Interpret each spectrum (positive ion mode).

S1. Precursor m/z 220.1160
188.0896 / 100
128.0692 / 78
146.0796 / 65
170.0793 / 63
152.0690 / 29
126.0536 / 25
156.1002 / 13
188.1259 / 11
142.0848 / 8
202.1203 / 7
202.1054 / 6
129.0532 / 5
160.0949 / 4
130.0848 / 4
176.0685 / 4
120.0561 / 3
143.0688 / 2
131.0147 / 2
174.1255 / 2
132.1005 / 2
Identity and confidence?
C9H18NO5+; most likely C9H17NO5 as [M+H]+. No structure assigned. Eluted at 78 s.
Peak assignments: 126.0536: C6H8NO2+ loss of C3H10O3; 128.0692: C6H10NO2+ loss of C3H8O3; 129.0532: C6H9O3+ loss of C3H9NO2; 142.0848: C7H12NO2+ loss of C2H6O3; 146.0796: C6H12NO3+ loss of C3H6O2; 152.0690: C8H10NO2+ loss of CH8O3; 156.1002: C8H14NO2+ loss of CH2O2 + H2O; 160.0949: C7H14NO3+ loss of C2H4O2; 170.0793: C8H12NO3+ loss of CH6O2; 188.0896: C8H14NO4+ loss of CH4O; 202.1054: C9H16NO4+ loss of H2O

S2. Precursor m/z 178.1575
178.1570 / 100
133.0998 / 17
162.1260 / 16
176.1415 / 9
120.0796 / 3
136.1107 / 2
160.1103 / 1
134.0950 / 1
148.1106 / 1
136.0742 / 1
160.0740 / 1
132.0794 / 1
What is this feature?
C12H20N+; most likely C12H19N as [M+H]+. No structure assigned. Likely class: Benzene and substituted derivatives. Eluted at 79 s.
Peak assignments: 120.0796: C8H10N+ loss of C4H10; 133.0998: C10H13+ loss of C2H7N; 134.0950: C9H12N+ loss of C3H8; 136.1107: C9H14N+ loss of C3H6; 148.1106: C10H14N+ loss of C2H6; 162.1260: C11H16N+ loss of CH4; 178.1570: precursor
Ranked candidates for C12H19N [M+H]+: 2,6-Diisopropylaniline, CC(C)c1cccc(C(C)C)c1N (31%); not listed (69%)

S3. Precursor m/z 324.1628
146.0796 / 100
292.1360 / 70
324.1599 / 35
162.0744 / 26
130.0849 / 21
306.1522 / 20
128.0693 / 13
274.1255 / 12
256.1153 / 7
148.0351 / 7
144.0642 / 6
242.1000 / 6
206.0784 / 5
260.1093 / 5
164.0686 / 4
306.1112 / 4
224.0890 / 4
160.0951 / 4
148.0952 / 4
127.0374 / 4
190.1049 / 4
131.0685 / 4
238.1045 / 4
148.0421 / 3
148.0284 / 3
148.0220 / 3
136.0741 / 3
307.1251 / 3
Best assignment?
The ion is C13H26NO8+. Likely class: Organooxygen compounds. Eluted at 80 s.
Peak assignments: 128.0693: C6H10NO2+; 130.0849: C6H12NO2+; 144.0642: C6H10NO3+; 146.0796: C6H12NO3+; 160.0951: C7H14NO3+; 162.0744: C6H12NO4+; 164.0686: C9H10NO2+; 206.0784: C11H12NO3+; 224.0890: C11H14NO4+; 242.1000: C11H16NO5+ loss of C2H10O3; 256.1153: C12H18NO5+ loss of CH8O3; 260.1093: C11H18NO6+ loss of C2H8O2; 274.1255: C12H20NO6+ loss of CH6O2; 292.1360: C12H22NO7+ loss of CH4O; 306.1522: C13H24NO7+ loss of H2O; 324.1599: precursor

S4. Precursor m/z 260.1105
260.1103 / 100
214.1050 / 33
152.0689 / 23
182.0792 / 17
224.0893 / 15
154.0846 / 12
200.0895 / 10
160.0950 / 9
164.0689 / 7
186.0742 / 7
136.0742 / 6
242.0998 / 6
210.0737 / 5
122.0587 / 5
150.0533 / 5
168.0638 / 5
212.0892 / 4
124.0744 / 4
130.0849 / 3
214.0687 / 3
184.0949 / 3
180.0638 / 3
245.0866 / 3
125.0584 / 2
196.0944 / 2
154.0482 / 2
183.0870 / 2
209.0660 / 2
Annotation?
The ion is C11H18NO6+. Likely class: Carboxylic acids and derivatives. Eluted at 82 s.
Peak assignments: 122.0587: C7H8NO+; 124.0744: C7H10NO+; 125.0584: C7H9O2+; 130.0849: C6H12NO2+; 136.0742: C8H10NO+; 150.0533: C8H8NO2+; 152.0689: C8H10NO2+; 154.0482: C7H8NO3+; 154.0846: C8H12NO2+; 160.0950: C7H14NO3+; 164.0689: C9H10NO2+ loss of C2H8O4; 168.0638: C8H10NO3+ loss of C3H8O3; 180.0638: C9H10NO3+ loss of C2H8O3; 182.0792: C9H12NO3+ loss of C2H6O3; 184.0949: C9H14NO3+ loss of C2H4O3; 186.0742: C8H12NO4+ loss of C3H6O2; 196.0944: C10H14NO3+ loss of CH2O2 + H2O; 200.0895: C9H14NO4+ loss of C2H4O2; 210.0737: C10H12NO4+ loss of CH6O2; 212.0892: C10H14NO4+ loss of CH4O2; 214.0687: C9H12NO5+ loss of C2H6O; 214.1050: C10H16NO4+ loss of CH2O2; 224.0893: C11H14NO4+ loss of 2 H2O; 242.0998: C11H16NO5+ loss of H2O; 260.1103: precursor

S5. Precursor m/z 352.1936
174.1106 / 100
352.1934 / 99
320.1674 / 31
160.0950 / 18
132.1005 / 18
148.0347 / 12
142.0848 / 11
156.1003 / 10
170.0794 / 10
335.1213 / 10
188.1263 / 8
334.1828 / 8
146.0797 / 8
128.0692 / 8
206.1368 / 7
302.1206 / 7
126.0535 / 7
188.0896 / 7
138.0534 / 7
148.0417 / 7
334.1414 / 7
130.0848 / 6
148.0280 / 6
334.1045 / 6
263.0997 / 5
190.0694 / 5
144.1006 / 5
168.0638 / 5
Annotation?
The ion is C15H30NO8+. Eluted at 83 s.
Peak assignments: 126.0535: C6H8NO2+; 128.0692: C6H10NO2+; 130.0848: C6H12NO2+; 132.1005: C6H14NO2+; 138.0534: C7H8NO2+; 142.0848: C7H12NO2+; 144.1006: C7H14NO2+; 146.0797: C6H12NO3+; 156.1003: C8H14NO2+; 160.0950: C7H14NO3+; 168.0638: C8H10NO3+; 170.0794: C8H12NO3+; 174.1106: C8H16NO3+; 188.0896: C8H14NO4+; 188.1263: C9H18NO3+; 190.0694: C7H12NO5+; 206.1368: C9H20NO4+; 320.1674: C14H26NO7+ loss of CH4O; 334.1828: C15H28NO7+ loss of H2O; 352.1934: precursor

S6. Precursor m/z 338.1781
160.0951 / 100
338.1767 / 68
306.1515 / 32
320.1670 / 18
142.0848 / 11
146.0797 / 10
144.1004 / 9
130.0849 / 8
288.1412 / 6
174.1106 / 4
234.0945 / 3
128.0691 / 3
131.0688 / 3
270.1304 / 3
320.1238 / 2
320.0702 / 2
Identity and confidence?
The ion is C14H28NO8+. Likely class: Organooxygen compounds. Eluted at 83 s.
Peak assignments: 130.0849: C6H12NO2+; 142.0848: C7H12NO2+; 144.1004: C7H14NO2+; 146.0797: C6H12NO3+; 160.0951: C7H14NO3+; 174.1106: C8H16NO3+; 288.1412: C13H22NO6+ loss of CH6O2; 306.1515: C13H24NO7+ loss of CH4O; 320.1670: C14H26NO7+ loss of H2O; 338.1767: precursor

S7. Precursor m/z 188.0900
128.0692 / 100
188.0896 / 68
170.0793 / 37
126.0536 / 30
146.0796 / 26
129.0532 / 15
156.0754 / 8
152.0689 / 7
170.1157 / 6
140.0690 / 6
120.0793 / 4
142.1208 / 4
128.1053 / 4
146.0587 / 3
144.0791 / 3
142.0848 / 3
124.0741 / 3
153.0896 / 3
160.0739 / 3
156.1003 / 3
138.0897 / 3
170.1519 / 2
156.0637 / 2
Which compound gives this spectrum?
C8H14NO4+; most likely C8H13NO4 as [M+H]+. No structure assigned. Eluted at 84 s.
Peak assignments: 126.0536: C6H8NO2+ loss of C2H6O2; 128.0692: C6H10NO2+ loss of C2H4O2; 129.0532: C6H9O3+ loss of C2H5NO; 140.0690: C7H10NO2+ loss of CH4O2; 146.0796: C6H12NO3+ loss of C2H2O; 152.0689: C8H10NO2+ loss of 2 H2O; 170.0793: C8H12NO3+ loss of H2O; 188.0896: precursor

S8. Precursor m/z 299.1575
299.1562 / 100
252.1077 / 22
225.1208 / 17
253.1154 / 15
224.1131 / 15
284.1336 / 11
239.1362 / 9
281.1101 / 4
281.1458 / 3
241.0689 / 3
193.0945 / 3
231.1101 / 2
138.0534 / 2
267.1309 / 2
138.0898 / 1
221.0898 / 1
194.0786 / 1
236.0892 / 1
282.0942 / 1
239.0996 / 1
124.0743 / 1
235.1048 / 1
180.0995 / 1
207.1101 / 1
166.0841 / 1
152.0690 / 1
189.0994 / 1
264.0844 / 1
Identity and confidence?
C14H23N2O5+; most likely C14H22N2O5 as [M+H]+. No structure assigned. Likely class: Carboxylic acids and derivatives. Eluted at 85 s.
Peak assignments: 124.0743: C7H10NO+; 138.0534: C7H8NO2+; 138.0898: C8H12NO+; 152.0690: C8H10NO2+; 166.0841: C9H12NO2+; 180.0995: C10H14NO2+; 189.0994: C11H13N2O+; 193.0945: C10H13N2O2+; 194.0786: C10H12NO3+; 207.1101: C11H15N2O2+ loss of C3H8O3; 221.0898: C11H13N2O3+ loss of C3H10O2; 224.1131: C11H16N2O3+•; 225.1208: C11H17N2O3+ loss of C3H6O2; 231.1101: C13H15N2O2+ loss of CH8O3; 235.1048: C12H15N2O3+ loss of C2H8O2; 236.0892: C12H14NO4+ loss of C2H9NO; 239.0996: C11H15N2O4+ loss of C3H8O; 239.1362: C12H19N2O3+ loss of C2H4O2; 252.1077: C12H16N2O4+•; 253.1154: C12H17N2O4+ loss of C2H6O; 267.1309: C13H19N2O4+ loss of CH4O; 281.1458: C14H21N2O4+ loss of H2O; 284.1336: C13H20N2O5+•; 299.1562: precursor

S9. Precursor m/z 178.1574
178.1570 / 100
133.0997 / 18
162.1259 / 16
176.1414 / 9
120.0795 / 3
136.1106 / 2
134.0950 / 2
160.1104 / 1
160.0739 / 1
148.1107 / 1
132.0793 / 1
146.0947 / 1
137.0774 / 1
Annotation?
C12H20N+; most likely C12H19N as [M+H]+. No structure assigned. Likely class: Benzene and substituted derivatives. Eluted at 85 s.
Peak assignments: 120.0795: C8H10N+ loss of C4H10; 133.0997: C10H13+ loss of C2H7N; 134.0950: C9H12N+ loss of C3H8; 136.1106: C9H14N+ loss of C3H6; 148.1107: C10H14N+ loss of C2H6; 162.1259: C11H16N+ loss of CH4; 178.1570: precursor
Ranked candidates for C12H19N [M+H]+: 2,6-Diisopropylaniline, CC(C)c1cccc(C(C)C)c1N (31%); not listed (69%)

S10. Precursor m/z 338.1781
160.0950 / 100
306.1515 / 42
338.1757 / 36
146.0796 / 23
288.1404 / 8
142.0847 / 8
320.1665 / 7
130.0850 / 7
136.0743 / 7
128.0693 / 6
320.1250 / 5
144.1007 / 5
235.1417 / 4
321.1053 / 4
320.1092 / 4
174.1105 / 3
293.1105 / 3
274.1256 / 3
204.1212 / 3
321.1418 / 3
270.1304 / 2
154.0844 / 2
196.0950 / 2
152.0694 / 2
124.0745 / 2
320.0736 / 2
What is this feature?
The ion is C14H28NO8+. Likely class: Organooxygen compounds. Eluted at 89 s.
Peak assignments: 128.0693: C6H10NO2+; 130.0850: C6H12NO2+; 136.0743: C8H10NO+; 142.0847: C7H12NO2+; 144.1007: C7H14NO2+; 146.0796: C6H12NO3+; 160.0950: C7H14NO3+; 288.1404: C13H22NO6+ loss of CH6O2; 306.1515: C13H24NO7+ loss of CH4O; 320.1665: C14H26NO7+ loss of H2O; 338.1757: precursor

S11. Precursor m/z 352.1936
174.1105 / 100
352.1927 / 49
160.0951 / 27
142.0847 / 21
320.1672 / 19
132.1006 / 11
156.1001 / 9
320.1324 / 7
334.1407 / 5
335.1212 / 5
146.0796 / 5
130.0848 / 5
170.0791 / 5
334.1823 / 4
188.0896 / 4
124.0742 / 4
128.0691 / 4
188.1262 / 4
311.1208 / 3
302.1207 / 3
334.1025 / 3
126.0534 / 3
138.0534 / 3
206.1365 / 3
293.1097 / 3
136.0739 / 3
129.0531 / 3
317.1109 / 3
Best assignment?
The ion is C15H30NO8+. Eluted at 89 s.
Peak assignments: 130.0848: C6H12NO2+; 132.1006: C6H14NO2+; 142.0847: C7H12NO2+; 146.0796: C6H12NO3+; 156.1001: C8H14NO2+; 160.0951: C7H14NO3+; 170.0791: C8H12NO3+; 174.1105: C8H16NO3+; 188.0896: C8H14NO4+; 320.1672: C14H26NO7+ loss of CH4O; 334.1823: C15H28NO7+ loss of H2O; 352.1927: precursor

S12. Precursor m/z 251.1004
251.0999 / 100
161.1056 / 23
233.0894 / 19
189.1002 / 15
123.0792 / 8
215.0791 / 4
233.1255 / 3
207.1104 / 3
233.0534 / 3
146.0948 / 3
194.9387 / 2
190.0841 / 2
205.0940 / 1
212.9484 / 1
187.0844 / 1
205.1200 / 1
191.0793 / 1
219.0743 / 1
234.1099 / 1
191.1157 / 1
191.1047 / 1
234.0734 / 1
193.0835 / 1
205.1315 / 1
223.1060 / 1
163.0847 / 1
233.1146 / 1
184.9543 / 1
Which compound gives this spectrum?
The ion is C12H15N2O4+. Eluted at 89 s.
Peak assignments: 123.0792: C8H11O+; 146.0948: C10H12N+; 161.1056: C10H13N2+ loss of C2H2O4; 187.0844: C11H11N2O+ loss of CH2O2 + H2O; 189.1002: C11H13N2O+ loss of CH2O3; 190.0841: C11H12NO2+ loss of CH3NO2; 191.0793: C10H11N2O2+ loss of C2H4O2; 205.0940: C11H13N2O2+ loss of CH2O2; 207.1104: C11H15N2O2+ loss of CO2; 215.0791: C12H11N2O2+ loss of 2 H2O; 219.0743: C11H11N2O3+ loss of CH4O; 233.0894: C12H13N2O3+ loss of H2O; 251.0999: precursor

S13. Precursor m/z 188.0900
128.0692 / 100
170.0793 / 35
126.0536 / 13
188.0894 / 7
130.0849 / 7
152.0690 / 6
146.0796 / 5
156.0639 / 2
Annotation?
The ion is C8H14NO4+. Eluted at 90 s.
Peak assignments: 126.0536: C6H8NO2+ loss of C2H6O2; 128.0692: C6H10NO2+ loss of C2H4O2; 130.0849: C6H12NO2+ loss of C2H2O2; 146.0796: C6H12NO3+ loss of C2H2O; 152.0690: C8H10NO2+ loss of 2 H2O; 170.0793: C8H12NO3+ loss of H2O; 188.0894: precursor

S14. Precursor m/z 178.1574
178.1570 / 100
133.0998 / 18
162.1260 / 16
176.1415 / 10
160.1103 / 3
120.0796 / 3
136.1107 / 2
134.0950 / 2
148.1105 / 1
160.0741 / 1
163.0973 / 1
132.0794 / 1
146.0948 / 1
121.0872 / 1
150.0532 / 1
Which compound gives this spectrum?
C12H20N+; most likely C12H19N as [M+H]+. No structure assigned. Likely class: Benzene and substituted derivatives. Eluted at 91 s.
Peak assignments: 120.0796: C8H10N+ loss of C4H10; 133.0998: C10H13+ loss of C2H7N; 134.0950: C9H12N+ loss of C3H8; 136.1107: C9H14N+ loss of C3H6; 148.1105: C10H14N+ loss of C2H6; 162.1260: C11H16N+ loss of CH4; 178.1570: precursor
Ranked candidates for C12H19N [M+H]+: 2,6-Diisopropylaniline, CC(C)c1cccc(C(C)C)c1N (31%); not listed (69%)

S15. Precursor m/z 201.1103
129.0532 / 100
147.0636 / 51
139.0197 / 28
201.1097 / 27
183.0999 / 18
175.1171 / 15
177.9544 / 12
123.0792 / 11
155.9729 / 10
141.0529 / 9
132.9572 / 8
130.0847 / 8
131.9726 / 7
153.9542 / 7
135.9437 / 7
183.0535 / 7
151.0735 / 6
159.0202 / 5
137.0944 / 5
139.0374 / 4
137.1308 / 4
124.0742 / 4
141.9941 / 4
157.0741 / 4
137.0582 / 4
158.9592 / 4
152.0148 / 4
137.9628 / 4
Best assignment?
The ion is C10H17O4+. Eluted at 92 s.
Peak assignments: 123.0792: C8H11O+ loss of C2H6O3; 129.0532: C6H9O3+ loss of C4H8O; 137.0944: C9H13O+ loss of CH2O2 + H2O; 139.0374: C7H7O3+ loss of C3H10O; 141.0529: C7H9O3+ loss of C3H8O; 147.0636: C6H11O4+ loss of C4H6; 151.0735: C9H11O2+ loss of CH6O2; 183.0999: C10H15O3+ loss of H2O; 201.1097: precursor

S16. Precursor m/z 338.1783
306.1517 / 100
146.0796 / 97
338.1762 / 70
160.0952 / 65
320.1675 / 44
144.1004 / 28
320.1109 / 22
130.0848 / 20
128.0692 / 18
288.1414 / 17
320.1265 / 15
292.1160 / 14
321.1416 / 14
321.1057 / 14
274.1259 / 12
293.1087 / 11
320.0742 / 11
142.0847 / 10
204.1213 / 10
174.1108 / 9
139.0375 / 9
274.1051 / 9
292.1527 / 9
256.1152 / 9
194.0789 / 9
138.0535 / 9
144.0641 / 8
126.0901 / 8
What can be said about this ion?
The ion is C14H28NO8+. Eluted at 96 s.
Peak assignments: 126.0901: C7H12NO+; 128.0692: C6H10NO2+; 130.0848: C6H12NO2+; 138.0535: C7H8NO2+; 139.0375: C7H7O3+; 142.0847: C7H12NO2+; 144.0641: C6H10NO3+; 144.1004: C7H14NO2+; 146.0796: C6H12NO3+; 160.0952: C7H14NO3+; 174.1108: C8H16NO3+; 204.1213: C9H18NO4+; 256.1152: C12H18NO5+ loss of C2H10O3; 274.1259: C12H20NO6+ loss of C2H8O2; 288.1414: C13H22NO6+ loss of CH6O2; 306.1517: C13H24NO7+ loss of CH4O; 320.1675: C14H26NO7+ loss of H2O; 338.1762: precursor

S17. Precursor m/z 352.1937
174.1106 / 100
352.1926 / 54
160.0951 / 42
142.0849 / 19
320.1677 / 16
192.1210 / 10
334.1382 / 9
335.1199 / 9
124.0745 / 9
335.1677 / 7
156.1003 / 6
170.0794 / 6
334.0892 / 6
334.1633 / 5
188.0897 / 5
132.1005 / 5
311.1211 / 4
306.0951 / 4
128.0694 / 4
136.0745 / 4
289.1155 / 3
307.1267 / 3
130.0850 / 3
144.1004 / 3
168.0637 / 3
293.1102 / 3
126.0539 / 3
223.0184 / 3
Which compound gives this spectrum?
C15H30NO8+; most likely C15H29NO8 as [M+H]+. No structure assigned. Eluted at 97 s.
Peak assignments: 124.0745: C7H10NO+; 132.1005: C6H14NO2+; 142.0849: C7H12NO2+; 156.1003: C8H14NO2+; 160.0951: C7H14NO3+; 170.0794: C8H12NO3+; 174.1106: C8H16NO3+; 188.0897: C8H14NO4+; 192.1210: C8H18NO4+; 320.1677: C14H26NO7+ loss of CH4O; 352.1926: precursor

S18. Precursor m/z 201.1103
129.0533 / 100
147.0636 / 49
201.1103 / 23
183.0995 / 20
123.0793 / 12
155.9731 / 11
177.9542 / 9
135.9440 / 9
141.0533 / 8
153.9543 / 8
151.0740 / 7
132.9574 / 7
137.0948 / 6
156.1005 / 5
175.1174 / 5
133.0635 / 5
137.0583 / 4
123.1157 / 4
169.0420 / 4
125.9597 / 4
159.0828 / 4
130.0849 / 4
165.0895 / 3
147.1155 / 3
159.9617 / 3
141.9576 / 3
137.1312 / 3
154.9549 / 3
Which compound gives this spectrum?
The ion is C10H17O4+. Eluted at 98 s.
Peak assignments: 123.0793: C8H11O+ loss of C2H6O3; 129.0533: C6H9O3+ loss of C4H8O; 133.0635: C9H9O+ loss of CH8O3; 137.0948: C9H13O+ loss of CH2O2 + H2O; 141.0533: C7H9O3+ loss of C3H8O; 147.0636: C6H11O4+ loss of C4H6; 151.0740: C9H11O2+ loss of CH6O2; 183.0995: C10H15O3+ loss of H2O; 201.1103: precursor

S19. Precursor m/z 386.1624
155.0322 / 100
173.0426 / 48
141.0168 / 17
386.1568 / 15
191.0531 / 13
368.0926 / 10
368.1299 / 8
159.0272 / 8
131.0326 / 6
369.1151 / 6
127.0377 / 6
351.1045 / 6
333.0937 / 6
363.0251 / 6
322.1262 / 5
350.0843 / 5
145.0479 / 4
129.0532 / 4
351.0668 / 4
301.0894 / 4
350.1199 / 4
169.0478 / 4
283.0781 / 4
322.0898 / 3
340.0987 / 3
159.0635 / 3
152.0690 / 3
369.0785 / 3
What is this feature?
C14H28NO11+; most likely C14H24O11 as [M+NH4]+. No structure assigned. Likely class: Organooxygen compounds. Eluted at 99 s.
Peak assignments: 127.0377: C6H7O3+; 129.0532: C6H9O3+; 131.0326: C5H7O4+; 141.0168: C6H5O4+; 145.0479: C6H9O4+; 155.0322: C7H7O4+; 159.0272: C6H7O5+; 173.0426: C7H9O5+; 191.0531: C7H11O6+; 301.0894: C13H17O8+ loss of CH11NO3

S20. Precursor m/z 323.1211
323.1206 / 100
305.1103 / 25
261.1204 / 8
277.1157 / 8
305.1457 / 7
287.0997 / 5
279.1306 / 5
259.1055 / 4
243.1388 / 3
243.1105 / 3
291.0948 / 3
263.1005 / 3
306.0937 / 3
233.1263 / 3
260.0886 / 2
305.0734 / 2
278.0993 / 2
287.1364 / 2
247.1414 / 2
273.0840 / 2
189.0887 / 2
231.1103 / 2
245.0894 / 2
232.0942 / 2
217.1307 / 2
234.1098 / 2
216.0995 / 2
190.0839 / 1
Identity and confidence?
The ion is C15H19N2O6+. Eluted at 99 s.
Peak assignments: 189.0887: C12H13O2+; 190.0839: C11H12NO2+; 216.0995: C13H14NO2+; 217.1307: C13H17N2O+; 231.1103: C13H15N2O2+ loss of C2H4O4; 232.0942: C13H14NO3+ loss of C2H5NO3; 233.1263: C13H17N2O2+ loss of C2H2O4; 234.1098: C13H16NO3+ loss of C2H3NO3; 243.1105: C14H15N2O2+ loss of CH4O4; 245.0894: C13H13N2O3+ loss of C2H6O3; 259.1055: C14H15N2O3+ loss of CH2O2 + H2O; 260.0886: C14H14NO4+ loss of CH5NO2; 261.1204: C14H17N2O3+ loss of CH2O3; 263.1005: C13H15N2O4+ loss of C2H4O2; 273.0840: C14H13N2O4+ loss of CH6O2; 277.1157: C14H17N2O4+ loss of CH2O2; 278.0993: C14H16NO5+ loss of CH3NO; 279.1306: C14H19N2O4+ loss of CO2; 287.0997: C15H15N2O4+ loss of 2 H2O; 291.0948: C14H15N2O5+ loss of CH4O; 305.1103: C15H17N2O5+ loss of H2O; 306.0937: C15H16NO6+ loss of NH3; 323.1206: precursor

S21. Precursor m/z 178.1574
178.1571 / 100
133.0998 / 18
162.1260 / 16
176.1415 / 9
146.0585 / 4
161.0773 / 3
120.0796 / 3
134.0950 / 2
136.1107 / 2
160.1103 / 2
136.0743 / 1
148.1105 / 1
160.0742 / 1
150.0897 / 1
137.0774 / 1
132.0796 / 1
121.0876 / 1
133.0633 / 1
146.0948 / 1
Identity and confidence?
C12H20N+; most likely C12H19N as [M+H]+. No structure assigned. Likely class: Benzene and substituted derivatives. Eluted at 104 s.
Peak assignments: 120.0796: C8H10N+ loss of C4H10; 133.0998: C10H13+ loss of C2H7N; 134.0950: C9H12N+ loss of C3H8; 136.1107: C9H14N+ loss of C3H6; 148.1105: C10H14N+ loss of C2H6; 162.1260: C11H16N+ loss of CH4; 178.1571: precursor
Ranked candidates for C12H19N [M+H]+: 2,6-Diisopropylaniline, CC(C)c1cccc(C(C)C)c1N (30%); not listed (70%)

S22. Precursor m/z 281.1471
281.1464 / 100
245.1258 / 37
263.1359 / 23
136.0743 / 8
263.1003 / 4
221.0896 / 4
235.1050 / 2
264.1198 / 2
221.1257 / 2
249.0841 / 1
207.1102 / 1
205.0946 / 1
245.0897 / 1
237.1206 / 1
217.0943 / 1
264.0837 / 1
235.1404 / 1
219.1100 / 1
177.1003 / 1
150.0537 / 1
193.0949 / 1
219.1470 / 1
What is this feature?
The ion is C14H21N2O4+. Eluted at 104 s.
Peak assignments: 136.0743: C8H10NO+; 221.0896: C11H13N2O3+ loss of C3H8O; 221.1257: C12H17N2O2+ loss of C2H4O2; 235.1050: C12H15N2O3+ loss of C2H6O; 245.1258: C14H17N2O2+ loss of 2 H2O; 263.1359: C14H19N2O3+ loss of H2O; 264.1198: C14H18NO4+ loss of NH3; 281.1464: precursor

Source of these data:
Listed for the study as a whole: Synechococcus, environmental samples
MS platform: Orbitrap Fusion
Preparation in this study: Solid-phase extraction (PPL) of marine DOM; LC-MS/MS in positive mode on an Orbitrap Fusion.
Sample metadata: material: algal extract diluted in marine DOM; method: positive mode MS2, Orbitrap Fusion
Study: DOM Interlab-LCMS 2021 - lab20
Tags: DOM, Inter-Lab study
